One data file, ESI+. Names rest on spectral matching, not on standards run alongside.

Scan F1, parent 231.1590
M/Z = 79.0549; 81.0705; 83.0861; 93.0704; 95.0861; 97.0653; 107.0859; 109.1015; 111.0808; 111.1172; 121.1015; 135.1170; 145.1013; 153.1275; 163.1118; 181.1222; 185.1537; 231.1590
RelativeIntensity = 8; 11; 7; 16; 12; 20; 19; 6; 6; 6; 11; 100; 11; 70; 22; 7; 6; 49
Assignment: The ion is C12H23O4+. tR 544 s.
Peak assignments: 79.0549 = C6H7+ loss of C6H16O4; 81.0705 = C6H9+ loss of C6H14O4; 83.0861 = C6H11+ loss of C6H12O4; 93.0704 = C7H9+ loss of C5H14O4; 95.0861 = C7H11+ loss of C5H12O4; 97.0653 = C6H9O+ loss of C6H14O3; 107.0859 = C8H11+ loss of C4H12O4; 109.1015 = C8H13+ loss of C4H10O4; 111.0808 = C7H11O+ loss of C5H12O3; 111.1172 = C8H15+ loss of C4H8O4; 121.1015 = C9H13+ loss of C3H10O4; 135.1170 = C10H15+ loss of C2H8O4; 145.1013 = C11H13+ loss of CH10O4; 153.1275 = C10H17O+ loss of C2H6O3; 163.1118 = C11H15O+ loss of CH8O3; 181.1222 = C11H17O2+ loss of CH6O2; 185.1537 = C11H21O2+ loss of CH2O2; 231.1590 = C12H23O4+ precursor

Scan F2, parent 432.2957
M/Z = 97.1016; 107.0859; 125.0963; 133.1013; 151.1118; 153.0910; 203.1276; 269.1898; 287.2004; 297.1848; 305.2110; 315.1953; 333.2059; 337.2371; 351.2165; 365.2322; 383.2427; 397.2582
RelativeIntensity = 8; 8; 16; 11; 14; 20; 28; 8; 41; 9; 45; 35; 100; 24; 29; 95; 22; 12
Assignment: C22H42NO7+; most likely C22H38O7 as [M+NH4]+. No structure assigned. tR 548 s.
Peak assignments: 97.1016 = C7H13+; 107.0859 = C8H11+; 125.0963 = C8H13O+; 133.1013 = C10H13+; 151.1118 = C10H15O+; 153.0910 = C9H13O2+; 203.1276 = C10H19O4+; 269.1898 = C19H25O+ loss of C3H17NO6; 287.2004 = C19H27O2+ loss of C3H15NO5; 305.2110 = C19H29O3+ loss of C3H13NO4; 315.1953 = C20H27O3+ loss of C2H15NO4; 333.2059 = C20H29O4+ loss of C2H13NO3; 337.2371 = C20H33O4+ loss of C2H9NO3; 351.2165 = C20H31O5+ loss of C2H11NO2; 365.2322 = C21H33O5+ loss of CH9NO2; 383.2427 = C21H35O6+ loss of CH7NO; 397.2582 = C22H37O6+ loss of H2O + NH3

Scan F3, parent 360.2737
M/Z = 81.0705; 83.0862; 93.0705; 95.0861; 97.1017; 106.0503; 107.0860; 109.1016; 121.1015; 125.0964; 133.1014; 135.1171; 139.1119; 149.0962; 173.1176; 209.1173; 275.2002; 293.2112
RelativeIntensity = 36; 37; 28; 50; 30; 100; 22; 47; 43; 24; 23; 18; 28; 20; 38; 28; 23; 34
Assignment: C19H38NO5+; most likely C19H37NO5 as [M+H]+. No structure assigned. tR 549 s.
Peak assignments: 81.0705 = C6H9+; 83.0862 = C6H11+; 93.0705 = C7H9+; 95.0861 = C7H11+; 97.1017 = C7H13+; 106.0503 = C3H8NO3+; 107.0860 = C8H11+; 109.1016 = C8H13+; 121.1015 = C9H13+; 125.0964 = C8H13O+; 133.1014 = C10H13+; 135.1171 = C10H15+; 139.1119 = C9H15O+; 149.0962 = C10H13O+; 173.1176 = C9H17O3+ loss of C10H21NO2; 275.2002 = C18H27O2+ loss of CH11NO3; 293.2112 = C18H29O3+ loss of CH9NO2

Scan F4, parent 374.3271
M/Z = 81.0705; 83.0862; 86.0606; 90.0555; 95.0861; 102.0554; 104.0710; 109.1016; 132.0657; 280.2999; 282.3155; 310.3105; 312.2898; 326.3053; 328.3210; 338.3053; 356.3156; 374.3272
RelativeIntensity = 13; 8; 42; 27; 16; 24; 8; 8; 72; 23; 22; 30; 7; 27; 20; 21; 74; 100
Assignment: C21H44NO4+; most likely C21H43NO4 as [M+H]+. No structure assigned. Class: Carboxylic acids and derivatives. tR 549 s.
Possible structures for C21H43NO4 [M+H]+ (probability): CCCCCCCCCCCCCCCC(O)C(CO)NC(C)C(=O)O (in silico) (20%); other (80%)
Peak assignments: 81.0705 = C6H9+; 83.0862 = C6H11+; 86.0606 = C4H8NO+; 90.0555 = C3H8NO2+; 95.0861 = C7H11+; 102.0554 = C4H8NO2+; 104.0710 = C4H10NO2+; 109.1016 = C8H13+; 132.0657 = C5H10NO3+; 280.2999 = C19H38N+ loss of C2H6O4; 282.3155 = C19H40N+ loss of C2H4O4; 310.3105 = C20H40NO+ loss of CH2O2 + H2O; 312.2898 = C19H38NO2+ loss of C2H6O2; 326.3053 = C20H40NO2+ loss of CH4O2; 328.3210 = C20H42NO2+ loss of CH2O2; 338.3053 = C21H40NO2+ loss of 2 H2O; 356.3156 = C21H42NO3+ loss of H2O; 374.3272 = C21H44NO4+ precursor

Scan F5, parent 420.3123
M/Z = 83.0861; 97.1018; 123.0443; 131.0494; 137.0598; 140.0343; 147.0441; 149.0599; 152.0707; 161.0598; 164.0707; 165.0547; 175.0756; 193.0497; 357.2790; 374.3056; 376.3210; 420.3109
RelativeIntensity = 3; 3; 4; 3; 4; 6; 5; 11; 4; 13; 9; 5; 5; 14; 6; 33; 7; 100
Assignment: C25H42NO4+; most likely C25H41NO4 as [M+H]+. No structure assigned. tR 550 s.
Possible structures for C25H41NO4 [M+H]+ (probability): CCCCCCCCCCCCCCCC1NC(C(=O)O)Cc2cc(O)c(O)cc21 (in silico) (16%); other (84%)
Peak assignments: 83.0861 = C6H11+; 97.1018 = C7H13+; 123.0443 = C7H7O2+; 131.0494 = C9H7O+; 137.0598 = C8H9O2+; 140.0343 = C6H6NO3+; 147.0441 = C9H7O2+; 149.0599 = C9H9O2+; 152.0707 = C8H10NO2+; 161.0598 = C10H9O2+; 164.0707 = C9H10NO2+; 165.0547 = C9H9O3+; 175.0756 = C11H11O2+; 193.0497 = C10H9O4+; 357.2790 = C24H37O2+ loss of CH5NO2; 374.3056 = C24H40NO2+ loss of CH2O2; 376.3210 = C24H42NO2+ loss of CO2; 420.3109 = C25H42NO4+ precursor

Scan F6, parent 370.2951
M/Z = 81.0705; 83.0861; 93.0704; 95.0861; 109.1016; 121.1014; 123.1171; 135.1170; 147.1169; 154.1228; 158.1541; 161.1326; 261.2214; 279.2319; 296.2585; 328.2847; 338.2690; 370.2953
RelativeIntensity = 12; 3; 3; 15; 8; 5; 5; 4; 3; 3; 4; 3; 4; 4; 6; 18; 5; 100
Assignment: The ion is C21H40NO4+. tR 553 s.
Peak assignments: 81.0705 = C6H9+; 83.0861 = C6H11+; 93.0704 = C7H9+; 95.0861 = C7H11+; 109.1016 = C8H13+; 121.1014 = C9H13+; 123.1171 = C9H15+; 135.1170 = C10H15+; 147.1169 = C11H15+; 154.1228 = C9H16NO+; 158.1541 = C9H20NO+; 161.1326 = C12H17+; 261.2214 = C18H29O+ loss of C3H11NO3; 279.2319 = C18H31O2+ loss of C3H9NO2; 296.2585 = C18H34NO2+ loss of C3H6O2; 328.2847 = C19H38NO3+ loss of C2H2O; 338.2690 = C20H36NO3+ loss of CH4O; 370.2953 = C21H40NO4+ precursor

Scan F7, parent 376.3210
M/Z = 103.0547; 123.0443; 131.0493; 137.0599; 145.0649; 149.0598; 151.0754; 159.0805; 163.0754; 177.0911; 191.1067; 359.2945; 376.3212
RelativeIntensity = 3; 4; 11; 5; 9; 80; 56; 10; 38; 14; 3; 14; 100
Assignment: The ion is C24H42NO2+. tR 554 s.
Peak assignments: 123.0443 = C7H7O2+; 131.0493 = C9H7O+; 137.0599 = C8H9O2+; 145.0649 = C10H9O+; 149.0598 = C9H9O2+; 151.0754 = C9H11O2+; 159.0805 = C11H11O+; 163.0754 = C10H11O2+; 177.0911 = C11H13O2+ loss of C13H29N; 359.2945 = C24H39O2+ loss of NH3; 376.3212 = C24H42NO2+ precursor

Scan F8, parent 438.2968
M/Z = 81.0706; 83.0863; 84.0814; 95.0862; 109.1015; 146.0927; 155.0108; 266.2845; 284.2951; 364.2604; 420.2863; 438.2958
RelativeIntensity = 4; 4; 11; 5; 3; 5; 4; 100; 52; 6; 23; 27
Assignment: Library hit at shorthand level: LPE O-16:1 | C21H44NO6P | [M+H]+. The chain is known only by its carbons and double bonds. Class: ether lysophosphatidylethanolamine. tR 555 s.
Peak assignments: 81.0706 = C6H9+; 83.0863 = C6H11+; 84.0814 = C5H10N+; 95.0862 = C7H11+; 155.0108 = C3H8O5P+; 266.2845 = C18H36N+ loss of C3H9O6P; 284.2951 = C18H38NO+ loss of C3H7O5P; 364.2604 = C18H39NO4P+ loss of C3H6O2; 420.2863 = C21H43NO5P+ loss of H2O; 438.2958 = C21H45NO6P+ precursor

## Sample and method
Source: Mus musculus
Mass spectrometer: Q Exactive
Preparation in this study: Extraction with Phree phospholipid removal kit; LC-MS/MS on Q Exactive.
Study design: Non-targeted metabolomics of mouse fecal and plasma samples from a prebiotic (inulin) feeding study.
Extract: Phree phospholipid removal kit
Material: feces
Treatment: inulin prebiotic
Project: Plasma and Fecal Samples
Accession: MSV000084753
